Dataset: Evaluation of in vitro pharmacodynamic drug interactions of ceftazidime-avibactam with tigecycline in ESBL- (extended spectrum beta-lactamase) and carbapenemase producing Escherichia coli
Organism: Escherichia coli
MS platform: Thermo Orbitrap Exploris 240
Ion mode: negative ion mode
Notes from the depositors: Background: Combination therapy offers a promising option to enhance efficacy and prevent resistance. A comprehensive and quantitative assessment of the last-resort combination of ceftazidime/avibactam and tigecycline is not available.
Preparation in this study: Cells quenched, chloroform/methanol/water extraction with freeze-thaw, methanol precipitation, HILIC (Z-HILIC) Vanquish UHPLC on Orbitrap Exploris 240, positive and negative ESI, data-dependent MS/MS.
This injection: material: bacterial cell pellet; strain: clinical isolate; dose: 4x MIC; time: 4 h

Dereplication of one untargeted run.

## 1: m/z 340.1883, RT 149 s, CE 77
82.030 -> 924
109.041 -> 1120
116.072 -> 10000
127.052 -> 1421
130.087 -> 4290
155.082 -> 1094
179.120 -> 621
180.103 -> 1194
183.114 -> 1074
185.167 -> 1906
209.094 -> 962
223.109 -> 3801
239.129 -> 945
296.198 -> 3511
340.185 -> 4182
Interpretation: Ion formula C16H26N3O5-; adduct and structure open. (p = 0.99).
Annotated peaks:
340.185: precursor
296.198: C15H26N3O3- loss of CO2
239.129: C13H19O4-
223.109: C11H15N2O3-
209.094: C10H13N2O3-
185.167: C10H21N2O-
183.114: C9H15N2O2-
180.103: C10H14NO2-
155.082: C7H11N2O2-
130.087: C6H12NO2-
127.052: C5H7N2O2-
116.072: C5H10NO2-
109.041: C5H5N2O-
82.030: C4H4NO-

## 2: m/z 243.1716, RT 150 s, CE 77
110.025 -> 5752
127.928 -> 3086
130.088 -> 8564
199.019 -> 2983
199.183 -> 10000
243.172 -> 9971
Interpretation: C12H23N2O3-; most likely C12H24N2O3 as [M-H]-. No structure assigned. Class: Carboxylic acids and derivatives. (p = 0.92).
Annotated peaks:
243.172: precursor
199.183: C11H23N2O- loss of CO2
130.088: C6H12NO2-
110.025: C5H4NO2-
Structure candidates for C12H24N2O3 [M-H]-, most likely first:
0.29 H-Leu-Ile-OH, CCC(C)C(NC(=O)C(N)CC(C)C)C(=O)O
0.06 Leucylleucine, CC(C)CC(N)C(=O)NC(CC(C)C)C(=O)O
0.03 CCC(C)C(NC(=O)CCCN(C)C)C(=O)O (in silico)
0.03 CCCNC(C)C(=O)NC(C(=O)O)C(C)CC (in silico)
0.59 none of these

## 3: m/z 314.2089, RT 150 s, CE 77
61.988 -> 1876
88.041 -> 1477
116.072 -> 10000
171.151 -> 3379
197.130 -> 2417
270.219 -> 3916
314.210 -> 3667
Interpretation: Ion formula C15H28N3O4-; adduct and structure open. Class: Polypeptides. (p = 1.00).
Annotated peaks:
314.210: precursor
270.219: C14H28N3O2- loss of CO2
197.130: C10H17N2O2-
171.151: C9H19N2O-
116.072: C5H10NO2-
88.041: C3H6NO2-
